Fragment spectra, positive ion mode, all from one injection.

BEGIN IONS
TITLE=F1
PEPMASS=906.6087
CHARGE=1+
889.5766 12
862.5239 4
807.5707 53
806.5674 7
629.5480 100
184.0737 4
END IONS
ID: Composition C47H89NO13P+; not identified further. Class: Glycerophospholipids. Confidence 1.00. It comes off at 6.2 min.
Peak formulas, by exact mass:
629.5480: C41H73O4+
889.5766: C47H86O13P+

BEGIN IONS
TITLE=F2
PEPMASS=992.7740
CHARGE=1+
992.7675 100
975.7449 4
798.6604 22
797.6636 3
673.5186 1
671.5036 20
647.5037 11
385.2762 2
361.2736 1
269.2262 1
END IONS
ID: Composition C65H102NO6+; not identified further. Class: Glycerolipids. Confidence 0.92. It comes off at 9.9 min.
Peak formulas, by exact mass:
269.2262: C20H29+
361.2736: C23H37O3+
385.2762: C25H37O3+
647.5037: C43H67O4+
671.5036: C45H67O4+
673.5186: C45H69O4+
975.7449: C65H99O6+
992.7675: C65H102NO6+ precursor

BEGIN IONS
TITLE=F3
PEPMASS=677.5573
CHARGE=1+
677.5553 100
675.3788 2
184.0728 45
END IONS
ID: SM 32:0;O2, C37H77N2O6P, [M+H]+; sphingomyelin by its class-specific fragments. It comes off at 5.5 min.
Peak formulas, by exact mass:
184.0728: C5H15NO4P+
677.5553: C37H78N2O6P+ precursor

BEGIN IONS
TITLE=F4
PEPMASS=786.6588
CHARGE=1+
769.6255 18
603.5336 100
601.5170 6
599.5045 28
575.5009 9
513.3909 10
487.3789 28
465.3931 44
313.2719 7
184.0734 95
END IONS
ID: triacylglycerol; TG 46:5; C49H84O6; [M+NH4]+. It comes off at 9.4 min.
Peak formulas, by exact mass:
465.3931: C29H53O4+
487.3789: C31H51O4+
575.5009: C37H67O4+
599.5045: C39H67O4+
601.5170: C39H69O4+
603.5336: C39H71O4+

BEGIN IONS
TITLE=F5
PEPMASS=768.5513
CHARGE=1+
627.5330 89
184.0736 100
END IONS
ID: Composition C43H79NO8P+; not identified further. Class: Glycerophospholipids. Confidence 0.93. It comes off at 6.9 min.
Peak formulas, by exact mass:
184.0736: C5H15NO4P+
627.5330: C41H71O4+

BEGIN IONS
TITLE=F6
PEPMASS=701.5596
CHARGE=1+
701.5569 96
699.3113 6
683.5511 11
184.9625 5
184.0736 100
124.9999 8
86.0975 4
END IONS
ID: [M+H]+ of SM 34:2;O2, C39H77N2O6P (rule-based lipid annotation). It comes off at 5.3 min.
Peak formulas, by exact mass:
124.9999: C2H6O4P+
184.0736: C5H15NO4P+
683.5511: C39H76N2O5P+
701.5569: C39H78N2O6P+ precursor

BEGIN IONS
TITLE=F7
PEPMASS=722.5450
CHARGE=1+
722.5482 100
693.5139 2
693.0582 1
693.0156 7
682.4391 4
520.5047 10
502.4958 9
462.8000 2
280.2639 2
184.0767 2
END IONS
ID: Composition C40H78NNaO6P+; not identified further. This ion alone may not settle the call. Confidence 0.96. It comes off at 5.9 min.
Peak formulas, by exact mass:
184.0767: C12H10NO+
280.2639: C18H34NO+
502.4958: C32H65NNaO+
722.5482: C40H78NNaO6P+ precursor

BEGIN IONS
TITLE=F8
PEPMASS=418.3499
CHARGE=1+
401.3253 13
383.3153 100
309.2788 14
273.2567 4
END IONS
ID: Level 4: C23H44O5 | [M+NH4]+. It comes off at 2.0 min.
Peak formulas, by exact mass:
273.2567: C20H33+
309.2788: C20H37O2+
383.3153: C23H43O4+
401.3253: C23H45O5+

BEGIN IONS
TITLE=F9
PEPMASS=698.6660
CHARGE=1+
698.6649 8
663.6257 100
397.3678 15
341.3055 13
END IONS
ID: Best ion formula, uncertain: C43H88NO5+. It comes off at 9.7 min.
Peak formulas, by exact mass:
341.3055: C21H41O3+
397.3678: C25H49O3+
663.6257: C43H83O4+
698.6649: C43H88NO5+ precursor

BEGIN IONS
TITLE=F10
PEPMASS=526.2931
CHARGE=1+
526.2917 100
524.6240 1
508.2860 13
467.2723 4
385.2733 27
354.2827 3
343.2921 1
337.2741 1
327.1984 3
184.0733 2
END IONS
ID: Composition C27H45NO7P+; not identified further. Class: Glycerophospholipids. Confidence 1.00. It comes off at 1.4 min.
Peak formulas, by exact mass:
184.0733: C5H15NO4P+
337.2741: C21H37O3+
385.2733: C25H37O3+
508.2860: C27H43NO6P+
526.2917: C27H45NO7P+ precursor

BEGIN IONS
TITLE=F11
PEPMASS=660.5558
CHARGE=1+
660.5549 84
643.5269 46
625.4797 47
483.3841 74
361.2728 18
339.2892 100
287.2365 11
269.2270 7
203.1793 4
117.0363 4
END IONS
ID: Best ion formula, uncertain: C41H74NO5+. It comes off at 7.7 min.
Peak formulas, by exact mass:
203.1793: C15H23+
269.2270: C20H29+
287.2365: C20H31O+
339.2892: C21H39O3+
361.2728: C23H37O3+
643.5269: C41H71O5+
660.5549: C41H74NO5+ precursor

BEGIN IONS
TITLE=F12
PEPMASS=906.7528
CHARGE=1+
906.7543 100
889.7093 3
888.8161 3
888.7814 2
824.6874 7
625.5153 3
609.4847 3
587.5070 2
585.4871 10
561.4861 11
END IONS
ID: triacylglycerol; TG 55:8; C58H96O6; [M+NH4]+. It comes off at 10.0 min.
Peak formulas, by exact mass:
561.4861: C36H65O4+
585.4871: C38H65O4+
824.6874: C53H92O6+•
906.7543: C58H100NO6+ precursor

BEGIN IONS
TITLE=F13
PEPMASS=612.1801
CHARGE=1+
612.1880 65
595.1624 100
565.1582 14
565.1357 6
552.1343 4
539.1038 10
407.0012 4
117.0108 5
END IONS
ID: Level 4: C27H25F3N9O3P | [M+H]+. It comes off at 1.0 min.
Peak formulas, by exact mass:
595.1624: C27H23F3N8O3P+
612.1880: C27H26F3N9O3P+ precursor

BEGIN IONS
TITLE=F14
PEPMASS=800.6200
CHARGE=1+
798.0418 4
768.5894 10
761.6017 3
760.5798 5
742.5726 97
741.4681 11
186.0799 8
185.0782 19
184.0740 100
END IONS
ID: The ion is best explained as C45H87NO8P+. It comes off at 6.7 min.
Peak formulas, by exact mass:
184.0740: C5H15NO4P+
742.5726: C42H81NO7P+
768.5894: C44H83NO7P+

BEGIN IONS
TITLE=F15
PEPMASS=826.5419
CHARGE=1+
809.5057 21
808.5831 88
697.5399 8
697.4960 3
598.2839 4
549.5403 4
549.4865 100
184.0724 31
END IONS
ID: Composition C41H81NO13P+; not identified further. Class: Glycerophospholipids. Confidence 1.00. It comes off at 5.2 min.
Peak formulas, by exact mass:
184.0724: C9H12O4+•
549.4865: C35H65O4+
549.5403: C40H69+
697.5399: C37H78O9P+

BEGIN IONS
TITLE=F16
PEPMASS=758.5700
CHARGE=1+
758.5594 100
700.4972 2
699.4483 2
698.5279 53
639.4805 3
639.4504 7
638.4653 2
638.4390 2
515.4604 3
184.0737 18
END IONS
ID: Lipid PC 34:2 (C42H80NO8P, [M+H]+); chains and positions are not fixed. Confidence 0.94. It comes off at 5.2 min.
Peak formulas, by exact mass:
184.0737: C5H15NO4P+
515.4604: C31H64O3P+
698.5279: C40H75O7P+•

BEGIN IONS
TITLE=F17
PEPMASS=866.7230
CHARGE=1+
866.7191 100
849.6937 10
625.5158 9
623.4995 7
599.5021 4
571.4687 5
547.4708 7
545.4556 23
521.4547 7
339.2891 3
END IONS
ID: Likely formula C55H92O6 ([M+NH4]+, ion C55H96NO6+). Class: Glycerolipids. Confidence 0.94. It comes off at 9.8 min.
Peak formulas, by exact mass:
339.2891: C21H39O3+
521.4547: C33H61O4+
545.4556: C35H61O4+
547.4708: C35H63O4+
599.5021: C39H67O4+
849.6937: C55H93O6+
866.7191: C55H96NO6+ precursor

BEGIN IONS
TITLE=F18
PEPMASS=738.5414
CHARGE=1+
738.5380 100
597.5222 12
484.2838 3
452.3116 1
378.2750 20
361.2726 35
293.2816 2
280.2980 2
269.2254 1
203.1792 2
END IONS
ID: Level 3: related to PE O-36:5, with +CH2 (+14.0157 Da). Ion C42H77NO7P+, neutral C42H76NO7P. Probably one more CH2 (methylated form or homolog); the site is not known. Treat the relationship as a lead only. It comes off at 7.1 min.
Peak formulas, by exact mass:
203.1792: C15H23+
269.2254: C20H29+
361.2726: C23H37O3+
378.2750: C23H38O4+•
452.3116: C22H47NO6P+
484.2838: C25H43NO6P+
597.5222: C40H69O3+
738.5380: C42H77NO7P+ precursor

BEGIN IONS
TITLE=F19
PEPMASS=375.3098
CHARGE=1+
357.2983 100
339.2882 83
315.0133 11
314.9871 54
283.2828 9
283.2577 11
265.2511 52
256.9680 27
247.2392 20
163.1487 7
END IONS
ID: Composition C21H43O5+; not identified further. This ion alone may not settle the call. Confidence 0.93. It comes off at 1.3 min.
Peak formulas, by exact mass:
163.1487: C12H19+
339.2882: C21H39O3+
357.2983: C21H41O4+

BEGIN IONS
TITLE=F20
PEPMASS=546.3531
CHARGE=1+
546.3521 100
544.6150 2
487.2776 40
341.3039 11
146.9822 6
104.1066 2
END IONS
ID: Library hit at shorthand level: LPC 18:0 | C26H54NO7P | [M+Na]+. Belongs to lysophosphatidylcholine. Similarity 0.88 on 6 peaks. It comes off at 2.4 min.
Peak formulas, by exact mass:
104.1066: C5H14NO+
146.9822: C2H5NaO4P+
341.3039: C21H41O3+
487.2776: C23H45NaO7P+
546.3521: C26H54NNaO7P+ precursor

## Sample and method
Sample origin: Homo sapiens
Method: positive mode QTOF
Material: fasted plasma
Clinical group: bipolar disorder (type I)
Project: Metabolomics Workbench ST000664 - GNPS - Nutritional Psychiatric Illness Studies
